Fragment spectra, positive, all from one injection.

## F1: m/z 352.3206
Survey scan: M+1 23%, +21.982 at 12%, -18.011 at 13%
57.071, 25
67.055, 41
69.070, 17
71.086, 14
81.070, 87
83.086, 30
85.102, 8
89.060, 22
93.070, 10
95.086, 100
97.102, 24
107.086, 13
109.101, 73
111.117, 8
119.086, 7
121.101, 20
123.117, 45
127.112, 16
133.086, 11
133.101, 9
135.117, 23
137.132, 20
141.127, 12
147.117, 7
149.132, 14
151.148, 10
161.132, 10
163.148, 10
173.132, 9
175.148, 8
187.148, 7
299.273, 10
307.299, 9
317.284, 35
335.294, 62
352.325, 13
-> The ion is C22H42NO2+. Elutes at 0.5 min. Energy setting: 30.
Peaks:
  352.325: precursor
  335.294: C22H39O2+
  317.284: C22H37O+
  307.299: C21H39O+
  299.273: C22H35+
  187.148: C14H19+
  175.148: C13H19+
  173.132: C13H17+
  163.148: C12H19+
  161.132: C12H17+
  151.148: C11H19+
  149.132: C11H17+
  147.117: C11H15+
  141.127: C9H17O+
  137.132: C10H17+
  135.117: C10H15+
  133.101: C10H13+
  127.112: C8H15O+
  123.117: C9H15+
  121.101: C9H13+
  119.086: C9H11+
  111.117: C8H15+
  109.101: C8H13+
  107.086: C8H11+
  97.102: C7H13+
  95.086: C7H11+
  93.070: C7H9+
  85.102: C6H13+
  83.086: C6H11+
  81.070: C6H9+
  71.086: C5H11+
  69.070: C5H9+
  67.055: C5H7+
  57.071: C4H9+

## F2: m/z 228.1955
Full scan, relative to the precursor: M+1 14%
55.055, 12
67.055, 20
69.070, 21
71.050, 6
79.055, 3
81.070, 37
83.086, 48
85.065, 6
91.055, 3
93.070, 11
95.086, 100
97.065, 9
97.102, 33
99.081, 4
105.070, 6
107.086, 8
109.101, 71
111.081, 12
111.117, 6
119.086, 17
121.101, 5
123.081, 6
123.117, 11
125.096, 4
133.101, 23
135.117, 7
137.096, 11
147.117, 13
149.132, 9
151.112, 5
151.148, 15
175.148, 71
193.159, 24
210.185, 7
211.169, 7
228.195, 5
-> The ion is C13H26NO2+. Elutes at 0.5 min. Energy setting: 30.
Peaks:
  228.195: precursor
  211.169: C13H23O2+
  210.185: C13H24NO+
  193.159: C13H21O+
  175.148: C13H19+
  151.148: C11H19+
  151.112: C10H15O+
  149.132: C11H17+
  147.117: C11H15+
  135.117: C10H15+
  133.101: C10H13+
  125.096: C8H13O+
  123.117: C9H15+
  123.081: C8H11O+
  121.101: C9H13+
  119.086: C9H11+
  111.117: C8H15+
  111.081: C7H11O+
  109.101: C8H13+
  107.086: C8H11+
  105.070: C8H9+
  97.102: C7H13+
  97.065: C6H9O+
  95.086: C7H11+
  93.070: C7H9+
  85.065: C5H9O+
  83.086: C6H11+
  81.070: C6H9+
  71.050: C4H7O+
  69.070: C5H9+
  67.055: C5H7+
  55.055: C4H7+

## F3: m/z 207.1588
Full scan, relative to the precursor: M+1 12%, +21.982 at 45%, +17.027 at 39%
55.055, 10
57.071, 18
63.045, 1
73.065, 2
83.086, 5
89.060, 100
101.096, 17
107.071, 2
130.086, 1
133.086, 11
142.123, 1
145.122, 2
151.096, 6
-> The ion is C10H23O4+. Elutes at 0.5 min. Energy setting: 30.
Peaks:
  151.096: C6H15O4+
  133.086: C6H13O3+
  101.096: C6H13O+
  89.060: C4H9O2+
  83.086: C6H11+
  57.071: C4H9+
  55.055: C4H7+

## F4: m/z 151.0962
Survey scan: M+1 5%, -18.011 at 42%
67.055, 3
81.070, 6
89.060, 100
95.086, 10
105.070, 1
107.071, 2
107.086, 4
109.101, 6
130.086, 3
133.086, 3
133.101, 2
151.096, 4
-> The ion is C6H15O4+. Possibly formed in the source. Elutes at 0.5 min. Energy setting: 30.
Peaks:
  151.096: precursor
  89.060: C4H9O2+

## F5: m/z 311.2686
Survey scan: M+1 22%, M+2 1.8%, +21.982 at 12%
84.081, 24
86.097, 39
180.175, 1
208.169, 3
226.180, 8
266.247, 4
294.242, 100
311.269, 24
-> The ion is C18H35N2O2+. Elutes at 0.6 min. Energy setting: 30.
Peaks:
  311.269: precursor
  294.242: C18H32NO2+
  226.180: C13H24NO2+
  86.097: C5H12N+
  84.081: C5H10N+
Chance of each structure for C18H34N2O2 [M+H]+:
  13-oxo-13-piperidin-1-yltridecanamide, NC(=O)CCCCCCCCCCCC(=O)N1CCCCC1: 18%
  O=C1CCCCCCCCCCCC(=O)NCCCCCN1 (in silico): 5%
  not listed: 77%

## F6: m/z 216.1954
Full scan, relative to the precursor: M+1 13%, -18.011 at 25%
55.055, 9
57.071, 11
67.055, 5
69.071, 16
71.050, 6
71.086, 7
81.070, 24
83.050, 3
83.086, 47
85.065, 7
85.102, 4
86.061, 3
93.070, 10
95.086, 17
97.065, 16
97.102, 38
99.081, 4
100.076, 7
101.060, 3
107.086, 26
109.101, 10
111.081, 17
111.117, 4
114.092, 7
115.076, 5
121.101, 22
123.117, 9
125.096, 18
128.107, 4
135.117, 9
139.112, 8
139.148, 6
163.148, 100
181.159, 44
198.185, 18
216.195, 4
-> The ion is C12H26NO2+. Elutes at 0.6 min. Energy setting: 30.
Peaks:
  216.195: precursor
  198.185: C12H24NO+
  181.159: C12H21O+
  163.148: C12H19+
  139.148: C10H19+
  139.112: C9H15O+
  135.117: C10H15+
  128.107: C7H14NO+
  123.117: C9H15+
  121.101: C9H13+
  115.076: C6H11O2+
  114.092: C6H12NO+
  111.081: C7H11O+
  109.101: C8H13+
  107.086: C8H11+
  100.076: C5H10NO+
  97.102: C7H13+
  97.065: C6H9O+
  95.086: C7H11+
  93.070: C7H9+
  85.102: C6H13+
  85.065: C5H9O+
  83.086: C6H11+
  81.070: C6H9+
  71.086: C5H11+
  71.050: C4H7O+
  69.071: C5H9+
  67.055: C5H7+
  57.071: C4H9+
  55.055: C4H7+

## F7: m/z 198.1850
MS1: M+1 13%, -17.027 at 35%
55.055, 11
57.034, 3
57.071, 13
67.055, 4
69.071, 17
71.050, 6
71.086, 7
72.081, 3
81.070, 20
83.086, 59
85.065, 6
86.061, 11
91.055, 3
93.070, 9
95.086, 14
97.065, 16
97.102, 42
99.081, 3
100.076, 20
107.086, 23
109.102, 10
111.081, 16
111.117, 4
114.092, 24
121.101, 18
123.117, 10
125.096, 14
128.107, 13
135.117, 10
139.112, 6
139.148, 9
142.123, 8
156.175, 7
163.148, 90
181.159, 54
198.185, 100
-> The ion is C12H24NO+. Elutes at 0.6 min. Energy setting: 30.
Peaks:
  198.185: precursor
  181.159: C12H21O+
  163.148: C12H19+
  156.175: C10H22N+
  142.123: C8H16NO+
  139.148: C10H19+
  139.112: C9H15O+
  135.117: C10H15+
  128.107: C7H14NO+
  125.096: C8H13O+
  123.117: C9H15+
  121.101: C9H13+
  114.092: C6H12NO+
  111.117: C8H15+
  111.081: C7H11O+
  109.102: C8H13+
  107.086: C8H11+
  100.076: C5H10NO+
  97.102: C7H13+
  97.065: C6H9O+
  95.086: C7H11+
  93.070: C7H9+
  86.061: C4H8NO+
  85.065: C5H9O+
  83.086: C6H11+
  81.070: C6H9+
  71.086: C5H11+
  71.050: C4H7O+
  69.071: C5H9+
  57.071: C4H9+
  55.055: C4H7+

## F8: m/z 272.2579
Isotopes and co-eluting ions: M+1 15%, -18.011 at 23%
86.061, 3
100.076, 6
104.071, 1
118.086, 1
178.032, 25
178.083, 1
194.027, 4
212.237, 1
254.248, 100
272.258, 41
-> Ion C16H34NO2+, likely [M+H]+ of C16H33NO2; structure open. Elutes at 0.6 min. Energy setting: 30.
Peaks:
  272.258: precursor
  254.248: C16H32NO+
  100.076: C5H10NO+
Chance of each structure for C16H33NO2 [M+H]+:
  CCCCCCCCCCCCN1CCOC(O)C1 (in silico): 11%
  not listed: 89%

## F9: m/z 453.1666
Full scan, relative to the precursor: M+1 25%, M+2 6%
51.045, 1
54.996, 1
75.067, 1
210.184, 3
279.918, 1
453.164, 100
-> Unknown. Elutes at 0.6 min. Energy setting: 30.

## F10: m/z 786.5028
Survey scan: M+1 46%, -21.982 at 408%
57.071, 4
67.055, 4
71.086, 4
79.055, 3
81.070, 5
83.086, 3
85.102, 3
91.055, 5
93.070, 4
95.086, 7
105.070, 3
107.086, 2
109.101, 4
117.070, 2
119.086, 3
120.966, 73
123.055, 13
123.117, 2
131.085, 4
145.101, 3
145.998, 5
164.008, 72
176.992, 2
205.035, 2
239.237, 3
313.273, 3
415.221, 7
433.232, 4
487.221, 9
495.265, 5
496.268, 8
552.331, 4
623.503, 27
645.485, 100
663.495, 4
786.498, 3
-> [M+Na]+ of PE 38:6, C43H74NO8P. Elutes at 0.6 min. Energy setting: 30.
Peaks:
  786.498: precursor
  645.485: C41H66NaO4+
  495.265: C28H41NaO4P+
  487.221: C25H37NaO6P+
  415.221: C19H37NaO6P+
  164.008: C2H8NNaO4P+
  145.998: C2H6NNaO3P+
  109.101: C8H13+
  95.086: C7H11+
  93.070: C7H9+
  91.055: C7H7+
  81.070: C6H9+

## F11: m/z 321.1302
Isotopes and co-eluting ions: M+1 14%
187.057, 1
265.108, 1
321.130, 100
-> The ion is C15H22NaO6+. Elutes at 0.7 min. Energy setting: 30.
Peaks:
  321.130: precursor
  265.108: C14H17O5+
  187.057: C6H12NaO5+

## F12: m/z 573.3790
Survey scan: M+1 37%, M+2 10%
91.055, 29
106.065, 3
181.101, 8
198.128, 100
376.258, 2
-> No confident match or formula. Elutes at 1.0 min. Energy setting: 30.

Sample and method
Sample origin: Mus musculus
Instrument: Thermo Q Exactive HF-X Orbitrap
Study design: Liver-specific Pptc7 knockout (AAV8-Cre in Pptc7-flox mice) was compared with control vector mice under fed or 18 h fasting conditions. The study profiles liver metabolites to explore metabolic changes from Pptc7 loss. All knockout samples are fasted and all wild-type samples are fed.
Extract: acetonitrile/methanol/water 4/4/2
Material: Liver
Treatment: fasting 18 h
Method: HILIC positive mode
Genotype: hepatic Pptc7 knockout
Data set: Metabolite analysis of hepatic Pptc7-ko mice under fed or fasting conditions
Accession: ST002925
